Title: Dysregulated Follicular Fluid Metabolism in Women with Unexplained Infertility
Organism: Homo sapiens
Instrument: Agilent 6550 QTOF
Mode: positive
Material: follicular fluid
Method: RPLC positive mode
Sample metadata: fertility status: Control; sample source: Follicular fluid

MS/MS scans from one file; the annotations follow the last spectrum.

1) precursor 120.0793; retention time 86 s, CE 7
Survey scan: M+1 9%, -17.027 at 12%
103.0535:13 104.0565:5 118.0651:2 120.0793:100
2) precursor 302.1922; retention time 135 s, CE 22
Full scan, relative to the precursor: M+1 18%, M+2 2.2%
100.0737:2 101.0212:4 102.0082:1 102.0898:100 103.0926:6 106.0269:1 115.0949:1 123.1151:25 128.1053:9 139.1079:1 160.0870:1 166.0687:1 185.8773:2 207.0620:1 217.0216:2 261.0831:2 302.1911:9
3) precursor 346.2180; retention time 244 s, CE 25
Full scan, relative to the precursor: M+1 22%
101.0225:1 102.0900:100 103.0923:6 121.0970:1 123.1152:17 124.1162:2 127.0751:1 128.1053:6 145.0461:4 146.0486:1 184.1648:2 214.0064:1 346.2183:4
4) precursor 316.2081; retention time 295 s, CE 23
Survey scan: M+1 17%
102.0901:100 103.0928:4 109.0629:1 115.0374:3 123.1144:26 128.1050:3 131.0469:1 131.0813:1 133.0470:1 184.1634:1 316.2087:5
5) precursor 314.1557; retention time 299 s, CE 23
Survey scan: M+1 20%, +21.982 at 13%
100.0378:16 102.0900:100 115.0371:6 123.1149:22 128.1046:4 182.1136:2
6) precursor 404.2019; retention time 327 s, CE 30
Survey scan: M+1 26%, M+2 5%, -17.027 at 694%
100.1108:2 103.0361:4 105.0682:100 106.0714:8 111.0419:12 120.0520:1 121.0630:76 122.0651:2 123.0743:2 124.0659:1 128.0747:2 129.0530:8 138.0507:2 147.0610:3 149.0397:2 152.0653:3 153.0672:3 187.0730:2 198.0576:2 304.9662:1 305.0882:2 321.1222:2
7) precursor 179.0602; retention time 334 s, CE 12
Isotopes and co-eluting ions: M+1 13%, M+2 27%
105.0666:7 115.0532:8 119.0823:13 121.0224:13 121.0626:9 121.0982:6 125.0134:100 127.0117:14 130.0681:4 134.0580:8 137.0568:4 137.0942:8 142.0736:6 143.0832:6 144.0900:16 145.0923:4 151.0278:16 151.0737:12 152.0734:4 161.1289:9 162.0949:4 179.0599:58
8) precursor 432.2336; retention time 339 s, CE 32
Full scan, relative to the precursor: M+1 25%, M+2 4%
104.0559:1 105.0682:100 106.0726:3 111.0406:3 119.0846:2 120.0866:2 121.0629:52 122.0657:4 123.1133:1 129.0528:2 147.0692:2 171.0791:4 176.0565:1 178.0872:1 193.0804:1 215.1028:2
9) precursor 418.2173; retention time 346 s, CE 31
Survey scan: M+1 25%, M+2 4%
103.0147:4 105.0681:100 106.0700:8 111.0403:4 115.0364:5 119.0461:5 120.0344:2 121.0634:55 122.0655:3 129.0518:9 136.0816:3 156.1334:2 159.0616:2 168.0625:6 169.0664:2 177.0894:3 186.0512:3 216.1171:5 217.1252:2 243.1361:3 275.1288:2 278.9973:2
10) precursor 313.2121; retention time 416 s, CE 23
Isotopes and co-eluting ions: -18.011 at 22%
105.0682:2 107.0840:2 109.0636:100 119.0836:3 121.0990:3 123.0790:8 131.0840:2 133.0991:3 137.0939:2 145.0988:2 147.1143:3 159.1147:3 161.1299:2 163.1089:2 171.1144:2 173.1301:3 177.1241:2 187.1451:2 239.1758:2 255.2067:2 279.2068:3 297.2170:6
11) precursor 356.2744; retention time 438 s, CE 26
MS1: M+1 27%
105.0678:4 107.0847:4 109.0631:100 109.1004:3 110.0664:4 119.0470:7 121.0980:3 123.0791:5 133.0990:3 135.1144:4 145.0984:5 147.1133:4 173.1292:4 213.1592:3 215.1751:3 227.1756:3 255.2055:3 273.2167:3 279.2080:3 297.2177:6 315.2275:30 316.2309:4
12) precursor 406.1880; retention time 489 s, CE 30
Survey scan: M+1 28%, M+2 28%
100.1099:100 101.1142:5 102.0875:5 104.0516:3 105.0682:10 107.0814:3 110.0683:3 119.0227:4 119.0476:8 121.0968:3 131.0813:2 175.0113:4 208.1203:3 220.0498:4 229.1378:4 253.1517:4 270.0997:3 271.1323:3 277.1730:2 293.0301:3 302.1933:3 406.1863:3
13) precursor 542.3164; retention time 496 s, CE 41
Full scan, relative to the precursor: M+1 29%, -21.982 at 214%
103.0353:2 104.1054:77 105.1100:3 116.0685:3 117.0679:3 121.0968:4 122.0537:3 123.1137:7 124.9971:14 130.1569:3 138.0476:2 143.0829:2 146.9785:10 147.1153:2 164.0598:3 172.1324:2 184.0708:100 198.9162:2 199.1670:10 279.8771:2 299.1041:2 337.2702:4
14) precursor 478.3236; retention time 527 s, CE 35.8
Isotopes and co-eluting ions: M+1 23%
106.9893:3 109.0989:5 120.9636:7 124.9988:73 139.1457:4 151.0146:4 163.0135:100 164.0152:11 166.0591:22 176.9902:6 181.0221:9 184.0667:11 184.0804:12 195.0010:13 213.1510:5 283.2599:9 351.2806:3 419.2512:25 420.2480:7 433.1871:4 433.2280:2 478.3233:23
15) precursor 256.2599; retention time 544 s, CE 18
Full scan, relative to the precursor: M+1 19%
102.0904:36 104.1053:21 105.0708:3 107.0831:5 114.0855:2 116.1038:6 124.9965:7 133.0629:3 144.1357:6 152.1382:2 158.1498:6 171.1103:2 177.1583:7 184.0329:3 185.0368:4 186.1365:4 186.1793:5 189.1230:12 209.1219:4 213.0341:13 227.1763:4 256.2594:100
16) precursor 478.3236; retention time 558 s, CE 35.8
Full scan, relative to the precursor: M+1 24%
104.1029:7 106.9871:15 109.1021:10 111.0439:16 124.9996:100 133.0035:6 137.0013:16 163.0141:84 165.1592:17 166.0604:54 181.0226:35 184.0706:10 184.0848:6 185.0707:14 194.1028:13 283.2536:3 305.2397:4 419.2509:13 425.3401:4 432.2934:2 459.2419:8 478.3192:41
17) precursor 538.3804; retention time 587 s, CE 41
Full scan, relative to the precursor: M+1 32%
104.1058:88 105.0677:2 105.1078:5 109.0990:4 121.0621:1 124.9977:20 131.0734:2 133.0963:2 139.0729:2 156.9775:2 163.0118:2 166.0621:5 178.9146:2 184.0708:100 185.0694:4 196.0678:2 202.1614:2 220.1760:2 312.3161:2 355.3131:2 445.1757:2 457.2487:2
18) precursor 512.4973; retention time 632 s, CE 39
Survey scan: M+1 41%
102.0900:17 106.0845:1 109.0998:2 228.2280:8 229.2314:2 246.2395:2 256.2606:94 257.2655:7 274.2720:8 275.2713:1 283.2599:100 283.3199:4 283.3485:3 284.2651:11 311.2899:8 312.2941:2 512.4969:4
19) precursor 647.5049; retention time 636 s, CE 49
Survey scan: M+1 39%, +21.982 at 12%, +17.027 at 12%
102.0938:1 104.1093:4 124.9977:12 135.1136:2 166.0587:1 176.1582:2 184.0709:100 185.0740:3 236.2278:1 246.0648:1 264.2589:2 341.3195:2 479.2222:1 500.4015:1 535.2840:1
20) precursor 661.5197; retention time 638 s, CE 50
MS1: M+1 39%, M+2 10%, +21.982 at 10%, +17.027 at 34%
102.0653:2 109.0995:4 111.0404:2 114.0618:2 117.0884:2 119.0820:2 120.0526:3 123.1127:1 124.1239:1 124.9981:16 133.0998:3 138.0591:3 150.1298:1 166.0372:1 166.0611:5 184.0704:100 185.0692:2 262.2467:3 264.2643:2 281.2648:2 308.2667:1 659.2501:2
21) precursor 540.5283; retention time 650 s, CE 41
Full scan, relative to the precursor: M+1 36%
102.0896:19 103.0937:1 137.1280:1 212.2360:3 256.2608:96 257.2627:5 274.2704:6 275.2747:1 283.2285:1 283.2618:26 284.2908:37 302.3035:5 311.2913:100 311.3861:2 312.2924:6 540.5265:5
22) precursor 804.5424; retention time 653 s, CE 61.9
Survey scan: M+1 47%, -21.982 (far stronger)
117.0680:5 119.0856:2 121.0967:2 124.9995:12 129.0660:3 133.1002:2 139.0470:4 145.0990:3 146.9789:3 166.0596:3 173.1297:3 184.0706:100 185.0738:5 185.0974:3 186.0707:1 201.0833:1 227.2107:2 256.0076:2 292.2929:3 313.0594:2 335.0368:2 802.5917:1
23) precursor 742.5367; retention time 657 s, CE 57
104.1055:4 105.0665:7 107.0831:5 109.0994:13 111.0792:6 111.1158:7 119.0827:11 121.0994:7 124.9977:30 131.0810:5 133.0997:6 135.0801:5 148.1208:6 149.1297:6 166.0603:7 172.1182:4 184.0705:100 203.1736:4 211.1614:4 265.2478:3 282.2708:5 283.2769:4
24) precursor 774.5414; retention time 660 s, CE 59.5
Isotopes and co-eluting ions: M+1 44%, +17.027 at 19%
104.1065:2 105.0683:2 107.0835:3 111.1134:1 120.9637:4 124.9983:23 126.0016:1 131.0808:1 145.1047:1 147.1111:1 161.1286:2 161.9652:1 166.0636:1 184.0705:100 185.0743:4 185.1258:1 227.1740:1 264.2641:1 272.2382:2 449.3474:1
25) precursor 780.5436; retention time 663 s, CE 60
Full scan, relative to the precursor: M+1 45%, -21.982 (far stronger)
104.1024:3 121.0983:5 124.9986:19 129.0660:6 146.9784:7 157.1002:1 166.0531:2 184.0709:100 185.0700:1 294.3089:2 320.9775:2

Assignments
1 (120.0793): Composition C8H10N+; not identified further.
Peak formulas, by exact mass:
  120.0793: C8H10N+ precursor
  103.0535: C8H7+ loss of NH3
2 (302.1922): Likely formula C15H27NO5 ([M+H]+, ion C15H28NO5+).
Possible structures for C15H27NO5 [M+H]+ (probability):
  CC1(C)CC(OC(=O)CCC(=O)O)CC(C)(C)N1CCO, p=58%
  CC1(C)CC(O)CC(C)(C)N1CCOC(=O)CCC(=O)O, p=5%
  CCON1C(C)(C)CC(OC(=O)CCC(=O)O)CC1(C)C, p=4%
  CC(O)N1C(C)(C)CC(OC(=O)CCC(=O)O)CC1(C)C, p=3%
  not listed, p=30%
Peak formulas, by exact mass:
  302.1911: C15H28NO5+ precursor
  128.1053: C7H14NO+
  123.1151: C9H15+
  102.0898: C5H12NO+
3 (346.2180): Likely formula C17H31NO6 ([M+H]+, ion C17H32NO6+). Confidence 0.98.
Possible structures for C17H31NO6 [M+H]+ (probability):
  CC1(C)CC(OC(=O)CCC(=O)OCCO)CC(C)(C)N1CCO (in silico), p=16%
  CC1(C)CC(OCCOC(=O)CCC(=O)O)CC(C)(C)N1CCO (in silico), p=5%
  not listed, p=79%
Peak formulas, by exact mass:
  346.2183: C17H32NO6+ precursor
  128.1053: C7H14NO+
  123.1152: C9H15+
  102.0900: C5H12NO+
4 (316.2081): Likely formula C16H29NO5 ([M+H]+, ion C16H30NO5+). Class: Fatty Acyls. Confidence 0.91.
Possible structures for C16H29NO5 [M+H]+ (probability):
  COC(=O)CCC(=O)OCCN1C(C)(C)CC(O)CC1(C)C, p=8%
  CC1(C)CC(OC(=O)CCCC(=O)O)CC(C)(C)N1CCO (in silico), p=3%
  COC(=O)CCC(=O)OC1CC(C)(C)N(CCO)C(C)(C)C1 (in silico), p=3%
  not listed, p=86%
Peak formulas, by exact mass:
  316.2087: C16H30NO5+ precursor
  102.0901: C5H12NO+
5 (314.1557): Composition C13H25NNaO6+; not identified further. This ion alone may not settle the call. Confidence 0.91.
Peak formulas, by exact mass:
  123.1149: C9H15+
  115.0371: C5H7O3+
  102.0900: C5H12NO+
  100.0378: C4H6NO2+
6 (404.2019): Likely formula C22H26O6 ([M+NH4]+, ion C22H30NO6+). Confidence 0.93.
Possible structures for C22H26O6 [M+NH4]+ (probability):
  Cc1ccc(C2OC3COC(c4ccc(C)cc4)OC3C(C(O)CO)O2)cc1, p=47%
  Cc1ccc(C2OCC(C(O)C(O)C3COC(c4ccc(C)cc4)O3)O2)cc1, p=9%
  Cc1ccccc1C1OC2COC(c3ccccc3C)OC2C(C(O)CO)O1, p=4%
  Cc1ccc(C2OCC(C3OC(c4ccc(C)cc4)OC3C(O)CO)O2)cc1, p=3%
  not listed, p=37%
Peak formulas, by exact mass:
  129.0530: C6H9O3+
  121.0630: C8H9O+
  105.0682: C8H9+
7 (179.0602): Composition C11H12Cl+; not identified further. Possibly formed in the source.
Peak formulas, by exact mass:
  179.0599: C11H12Cl+ precursor
  125.0134: C7H6Cl+ loss of C4H6
  115.0532: C9H7+ loss of C2H5Cl
8 (432.2336): Likely formula C24H30O6 ([M+NH4]+, ion C24H34NO6+). Confidence 0.99.
Peak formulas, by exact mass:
  171.0791: C12H11O+
  121.0629: C8H9O+
  105.0682: C8H9+
9 (418.2173): Level 4: C22H29N5O2 | [M+Na]+.
Peak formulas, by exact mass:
  121.0634: C8H9O+
  119.0461: C6H8NaO+
  111.0403: C4H8NaO2+
  105.0681: C8H9+
  103.0147: C5H4NaO+
10 (313.2121): Likely formula C21H28O2 ([M+H]+, ion C21H29O2+). Class: Steroids and steroid derivatives. Confidence 0.93.
Possible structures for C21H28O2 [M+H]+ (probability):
  16-Dehydroprogesterone, CC(=O)C1=CCC2C3CCC4=CC(=O)CCC4(C)C3CCC12C, p=22%
  CC12CCC(=O)C=C1CCC1C2CCC2(C)C(=CC=O)CCC12, p=12%
  ethisterone, C#CC1(O)CCC2C3CCC4=CC(=O)CCC4(C)C3CCC21C, p=7%
  CC=C1C(=O)CC2C3CC=C4CC(=O)CCC4(C)C3CCC12C (in silico), p=4%
  not listed, p=55%
Peak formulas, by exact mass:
  123.0790: C8H11O+
  109.0636: C7H9O+
11 (356.2744): Composition C18H39NNaO4+; not identified further. This ion alone may not settle the call. Confidence 0.96.
Peak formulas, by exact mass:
  123.0791: C8H11O+
  109.0631: C7H9O+
  107.0847: C8H11+
12 (406.1880): No annotation.
13 (542.3164): Composition C26H50NNaO7P+; not identified further. Class: Glycerophospholipids. Confidence 0.91.
Peak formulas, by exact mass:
  199.1670: C12H23O2+
  104.1054: C5H14NO+
14 (478.3236): Composition C24H49NO6P+; not identified further. Class: Glycerophospholipids.
Peak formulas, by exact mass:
  478.3233: C24H49NO6P+ precursor
  420.2480: C20H39NO6P+ loss of C4H10
  419.2512: C21H40O6P+ loss of C3H9N
  283.2599: C18H35O2+
  163.0135: C5H8O4P+
  151.0146: C4H8O4P+
  124.9988: C2H6O4P+
15 (256.2599): Unassigned.
16 (478.3236): Composition C24H49NO6P+; not identified further. Class: Glycerophospholipids.
Peak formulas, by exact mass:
  419.2509: C21H40O6P+ loss of C3H9N
  166.0604: C5H13NO3P+
  163.0141: C5H8O4P+
  133.0035: C4H6O3P+
  124.9996: C2H6O4P+
  111.0439: C6H7O2+
17 (538.3804): Lipid: LPC 19:0 (C27H56NO7P, [M+H]+).
Peak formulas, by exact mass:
  184.0708: C5H15NO4P+
  166.0621: C5H13NO3P+
  104.1058: C5H14NO+
18 (512.4973): Composition C32H66NO3+; not identified further. Class: Fatty Acyls.
Peak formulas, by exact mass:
  512.4969: C32H66NO3+ precursor
  283.2599: C18H35O2+
  274.2720: C16H36NO2+
  256.2606: C16H34NO+
  102.0900: C5H12NO+
19 (647.5049): Fragments are those of a sphingomyelin. Mass fits SM 30:1;O2, C35H71N2O6P, as [M+H]+.
Peak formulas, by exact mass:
  184.0709: C5H15NO4P+
  124.9977: C4HN2O3+
20 (661.5197): Fragments are those of a sphingomyelin. Mass fits SM 31:1;O2, C36H73N2O6P, as [M+H]+.
Peak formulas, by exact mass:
  166.0611: C5H13NO3P+
21 (540.5283): Composition C34H70NO3+; not identified further. Confidence 0.99.
Peak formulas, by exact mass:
  540.5265: C34H70NO3+ precursor
  311.2913: C20H39O2+
  302.3035: C18H40NO2+
  284.2908: C18H38NO+
  283.2618: C18H35O2+
  274.2704: C16H36NO2+
  256.2608: C16H34NO+
  102.0896: C5H12NO+
22 (804.5424): Composition C46H79NO8P+; not identified further. Class: Glycerophospholipids.
Peak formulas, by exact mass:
  184.0706: C9H12O4+•
  124.9995: C2H6O4P+
  117.0680: C9H9+
23 (742.5367): Best ion formula, uncertain: C41H77NO8P+. Class: Glycerophospholipids.
Peak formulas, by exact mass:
  184.0705: C9H12O4+•
  135.0801: C9H11O+
  133.0997: C10H13+
  121.0994: C9H13+
  111.1158: C8H15+
  111.0792: C7H11O+
  109.0994: C8H13+
24 (774.5414): Best ion formula, uncertain: C45H77NO7P+. This ion alone may not settle the call.
Peak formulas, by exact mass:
  184.0705: C9H12O4+•
  124.9983: C2H6O4P+
25 (780.5436): Likely formula C44H78NO8P ([M+H]+, ion C44H79NO8P+). Class: Glycerophospholipids. Confidence 0.97.
Peak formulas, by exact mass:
  184.0709: C5H15NO4P+
  124.9986: C2H6O4P+
